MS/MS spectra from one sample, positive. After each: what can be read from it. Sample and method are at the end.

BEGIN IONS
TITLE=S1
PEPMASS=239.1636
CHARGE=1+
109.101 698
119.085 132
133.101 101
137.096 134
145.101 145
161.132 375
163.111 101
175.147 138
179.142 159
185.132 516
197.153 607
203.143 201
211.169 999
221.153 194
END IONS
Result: Ion formula C14H23O3+; adduct and structure open. RT = 7.8 min.
Peaks:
- 109.101 = C8H13+
- 119.085 = C9H11+
- 133.101 = C10H13+
- 137.096 = C9H13O+
- 145.101 = C11H13+ loss of C3H10O3
- 161.132 = C12H17+ loss of C2H6O3
- 163.111 = C11H15O+ loss of C3H8O2
- 175.147 = C13H19+ loss of CH2O2 + H2O
- 179.142 = C12H19O+ loss of C2H4O2
- 185.132 = C14H17+ loss of 3 H2O
- 197.153 = C12H21O2+ loss of C2H2O
- 203.143 = C14H19O+ loss of 2 H2O
- 211.169 = C13H23O2+ loss of CO
- 221.153 = C14H21O2+ loss of H2O

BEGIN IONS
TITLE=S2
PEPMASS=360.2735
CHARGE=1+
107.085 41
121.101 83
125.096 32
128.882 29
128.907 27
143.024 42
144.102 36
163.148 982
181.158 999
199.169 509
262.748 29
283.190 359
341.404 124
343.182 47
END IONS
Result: Ion formula C19H38NO5+; adduct and structure open. RT = 7.9 min.
Peaks:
- 107.085 = C8H11+
- 121.101 = C9H13+
- 163.148 = C12H19+
- 181.158 = C12H21O+
- 199.169 = C12H23O2+
- 283.190 = C16H27O4+ loss of C3H11NO

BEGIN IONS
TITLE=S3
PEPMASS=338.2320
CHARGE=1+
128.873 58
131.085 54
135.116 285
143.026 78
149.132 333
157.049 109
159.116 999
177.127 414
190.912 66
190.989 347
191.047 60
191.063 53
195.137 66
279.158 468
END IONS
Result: Ion formula C19H32NO4+; adduct and structure open. RT = 8.0 min.
Peaks:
- 131.085 = C10H11+
- 135.116 = C10H15+
- 149.132 = C11H17+
- 157.049 = C7H9O4+
- 159.116 = C12H15+
- 177.127 = C12H17O+
- 195.137 = C12H19O2+
- 279.158 = C16H23O4+ loss of C3H9N

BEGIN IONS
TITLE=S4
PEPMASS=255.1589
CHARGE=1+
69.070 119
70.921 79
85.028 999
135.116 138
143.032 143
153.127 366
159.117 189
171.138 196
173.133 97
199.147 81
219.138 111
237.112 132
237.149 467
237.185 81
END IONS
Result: Ion C14H23O4+, likely [M+H]+ of C14H22O4; structure open. RT = 8.1 min.
Peaks:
- 69.070 = C5H9+
- 85.028 = C4H5O2+
- 135.116 = C10H15+
- 153.127 = C10H17O+
- 159.117 = C12H15+ loss of C2H8O4
- 171.138 = C10H19O2+ loss of C4H4O2
- 173.133 = C13H17+ loss of CH6O4
- 219.138 = C14H19O2+ loss of 2 H2O
- 237.149 = C14H21O3+ loss of H2O

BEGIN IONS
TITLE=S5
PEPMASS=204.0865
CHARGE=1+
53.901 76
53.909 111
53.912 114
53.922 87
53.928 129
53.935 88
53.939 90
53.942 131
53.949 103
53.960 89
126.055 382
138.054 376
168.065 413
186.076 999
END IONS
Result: Ion formula C8H14NO5+; adduct and structure open. RT = 8.2 min.
Peaks:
- 126.055 = C6H8NO2+ loss of C2H6O3
- 138.054 = C7H8NO2+ loss of CH6O3
- 168.065 = C8H10NO3+ loss of 2 H2O
- 186.076 = C8H12NO4+ loss of H2O

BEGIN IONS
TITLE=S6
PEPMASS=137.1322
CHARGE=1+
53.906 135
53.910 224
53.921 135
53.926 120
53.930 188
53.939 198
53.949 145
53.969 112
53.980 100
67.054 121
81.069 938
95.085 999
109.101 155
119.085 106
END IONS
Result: Ion formula C10H17+; adduct and structure open. RT = 8.2 min.
Peaks:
- 67.054 = C5H7+ loss of C5H10
- 81.069 = C6H9+ loss of C4H8
- 95.085 = C7H11+ loss of C3H6
- 109.101 = C8H13+ loss of C2H4

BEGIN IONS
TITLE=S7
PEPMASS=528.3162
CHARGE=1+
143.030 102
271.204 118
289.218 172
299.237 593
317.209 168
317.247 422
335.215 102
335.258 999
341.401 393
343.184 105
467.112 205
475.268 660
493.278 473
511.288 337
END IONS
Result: Ion C27H46NO9+, likely [M+NH4]+ of C27H42O9; structure open. Likely class: Steroids and steroid derivatives. RT = 8.3 min.
Peaks:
- 271.204 = C19H27O+
- 299.237 = C21H31O+
- 317.209 = C20H29O3+
- 317.247 = C21H33O2+
- 335.258 = C21H35O3+
- 475.268 = C27H39O7+ loss of 2 H2O + NH3
- 493.278 = C27H41O8+ loss of H2O + NH3
- 511.288 = C27H43O9+ loss of NH3

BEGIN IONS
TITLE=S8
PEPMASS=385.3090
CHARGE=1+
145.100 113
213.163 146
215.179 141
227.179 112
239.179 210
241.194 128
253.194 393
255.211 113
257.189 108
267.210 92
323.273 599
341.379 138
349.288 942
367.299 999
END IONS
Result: Tentative composition C26H41O2+. RT = 8.3 min.
Peaks:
- 145.100 = C11H13+
- 213.163 = C16H21+
- 215.179 = C16H23+
- 227.179 = C17H23+
- 239.179 = C18H23+
- 241.194 = C18H25+
- 253.194 = C19H25+
- 255.211 = C19H27+
- 257.189 = C18H25O+
- 267.210 = C20H27+
- 323.273 = C24H35+ loss of C2H6O2
- 349.288 = C26H37+ loss of 2 H2O
- 367.299 = C26H39O+ loss of H2O

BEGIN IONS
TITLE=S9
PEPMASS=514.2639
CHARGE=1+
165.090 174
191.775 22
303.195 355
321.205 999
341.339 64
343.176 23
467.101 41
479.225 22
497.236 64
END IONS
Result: Ion C25H40NO10+, likely [M+NH4]+ of C25H36O10; structure open. RT = 8.4 min.
Peaks:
- 165.090 = C10H13O2+
- 303.195 = C19H27O3+
- 321.205 = C19H29O4+
- 497.236 = C25H37O10+ loss of NH3

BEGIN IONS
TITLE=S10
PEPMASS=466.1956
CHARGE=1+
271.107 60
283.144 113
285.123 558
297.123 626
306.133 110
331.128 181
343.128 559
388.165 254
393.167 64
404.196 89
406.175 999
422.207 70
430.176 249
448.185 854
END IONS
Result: Ion C25H28N3O6+, likely [M+H]+ of C25H27N3O6; structure open. Likely class: Tetrapyrroles and derivatives. RT = 8.5 min.
Chance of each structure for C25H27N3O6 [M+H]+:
- Uroerythrin, C=CC1=C(C)C(=O)N=C1C=c1[nH]c(=Cc2[nH]c(O)c(C)c2CCC(=O)O)c(CCC(=O)O)c1C (25%)
- C=CC1=C(C)C(=Cc2[nH]c(C=C3NC(=O)C(C)=C3CCC(=O)O)c(CCC(=O)O)c2C)NC1=O (23%)
- other (52%)
Peaks:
- 271.107 = C15H15N2O3+
- 283.144 = C17H19N2O2+
- 285.123 = C16H17N2O3+
- 297.123 = C17H17N2O3+
- 306.133 = C16H20NO5+
- 331.128 = C17H19N2O5+
- 343.128 = C18H19N2O5+
- 388.165 = C23H22N3O3+ loss of C2H6O3
- 404.196 = C24H26N3O3+ loss of CH2O3
- 406.175 = C23H24N3O4+ loss of C2H4O2
- 422.207 = C24H28N3O4+ loss of CO2
- 430.176 = C25H24N3O4+ loss of 2 H2O
- 448.185 = C25H26N3O5+ loss of H2O

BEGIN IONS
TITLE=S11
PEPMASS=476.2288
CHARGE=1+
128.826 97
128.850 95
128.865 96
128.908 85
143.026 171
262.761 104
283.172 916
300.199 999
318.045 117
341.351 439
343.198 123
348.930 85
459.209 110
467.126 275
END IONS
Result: Not annotated. RT = 8.5 min

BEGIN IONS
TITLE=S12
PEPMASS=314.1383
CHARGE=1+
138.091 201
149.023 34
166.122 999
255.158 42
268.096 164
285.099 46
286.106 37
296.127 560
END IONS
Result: 2-[4-(Diethylamino)-2-hydroxybenzoyl]benzoic acid, C18H19NO4, [M+H]+, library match (level 2). SMILES CCN(CC)c1ccc(C(=O)c2ccccc2C(=O)O)c(O)c1. RT = 8.6 min.
Peaks:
- 138.091 = C8H12NO+
- 149.023 = C8H5O3+ (piece *C(=O)c1ccccc1C(=O)O)
- 166.122 = C10H16NO+ (piece *c1ccc(N(CC)CC)cc1O)
- 268.096 = C16H14NO3+ loss of C2H6O
- 296.127 = C18H18NO3+ loss of H2O

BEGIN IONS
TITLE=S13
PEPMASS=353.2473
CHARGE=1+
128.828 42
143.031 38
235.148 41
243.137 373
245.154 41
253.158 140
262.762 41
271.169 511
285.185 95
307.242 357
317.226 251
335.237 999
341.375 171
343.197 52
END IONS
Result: Ion formula C24H33O2+; adduct and structure open. Likely class: Steroids and steroid derivatives. RT = 8.9 min.
Peaks:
- 235.148 = C18H19+
- 243.137 = C16H19O2+
- 253.158 = C18H21O+
- 271.169 = C18H23O2+ loss of C6H10
- 307.242 = C23H31+ loss of CH2O2
- 317.226 = C24H29+ loss of 2 H2O
- 335.237 = C24H31O+ loss of H2O

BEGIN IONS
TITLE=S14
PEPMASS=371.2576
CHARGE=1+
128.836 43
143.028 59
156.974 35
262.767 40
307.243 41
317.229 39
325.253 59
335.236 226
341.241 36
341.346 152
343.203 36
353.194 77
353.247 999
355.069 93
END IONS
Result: Ion formula C24H35O3+; adduct and structure open. RT = 8.9 min.
Peaks:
- 335.236 = C24H31O+ loss of 2 H2O
- 353.247 = C24H33O2+ loss of H2O

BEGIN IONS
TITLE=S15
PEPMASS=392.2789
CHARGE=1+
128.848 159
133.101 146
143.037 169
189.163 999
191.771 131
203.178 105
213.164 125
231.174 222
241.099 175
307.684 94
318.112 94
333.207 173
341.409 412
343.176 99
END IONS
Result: Ion formula C23H38NO4+; adduct and structure open. RT = 9.4 min.
Peaks:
- 133.101 = C10H13+
- 189.163 = C14H21+
- 231.174 = C16H23O+

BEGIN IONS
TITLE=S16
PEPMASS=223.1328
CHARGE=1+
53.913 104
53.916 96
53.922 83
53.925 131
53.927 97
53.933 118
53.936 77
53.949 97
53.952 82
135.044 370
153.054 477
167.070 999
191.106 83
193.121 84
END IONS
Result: Ion formula C13H19O3+; adduct and structure open. RT = 10.3 min.
Peaks:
- 135.044 = C8H7O2+ loss of C5H12O
- 153.054 = C8H9O3+ loss of C5H10
- 167.070 = C9H11O3+ loss of C4H8
- 191.106 = C12H15O2+ loss of CH4O
- 193.121 = C12H17O2+ loss of CH2O

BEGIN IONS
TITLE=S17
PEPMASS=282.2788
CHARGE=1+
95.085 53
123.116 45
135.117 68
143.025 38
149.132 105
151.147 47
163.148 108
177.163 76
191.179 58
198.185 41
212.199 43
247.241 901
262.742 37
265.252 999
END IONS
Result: Ion formula C18H36NO+; adduct and structure open. RT = 10.8 min.
Peaks:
- 95.085 = C7H11+
- 123.116 = C9H15+
- 135.117 = C10H15+
- 149.132 = C11H17+
- 151.147 = C11H19+
- 198.185 = C12H24NO+ loss of C6H12
- 212.199 = C13H26NO+ loss of C5H10
- 247.241 = C18H31+ loss of H2O + NH3
- 265.252 = C18H33O+ loss of NH3

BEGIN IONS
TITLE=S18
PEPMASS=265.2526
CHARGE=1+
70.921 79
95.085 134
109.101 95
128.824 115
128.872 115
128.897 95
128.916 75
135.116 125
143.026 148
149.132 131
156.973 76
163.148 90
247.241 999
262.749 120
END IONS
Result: Ion formula C18H33O+; adduct and structure open. RT = 10.8 min.
Peaks:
- 95.085 = C7H11+
- 109.101 = C8H13+
- 135.116 = C10H15+
- 149.132 = C11H17+
- 163.148 = C12H19+
- 247.241 = C18H31+ loss of H2O

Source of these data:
Species: Homo sapiens
Acquired on: LTQ Orbitrap
Material: urine
Time: 0 min
Method: positive ionization, DDA, LTQ Orbitrap
Treatment: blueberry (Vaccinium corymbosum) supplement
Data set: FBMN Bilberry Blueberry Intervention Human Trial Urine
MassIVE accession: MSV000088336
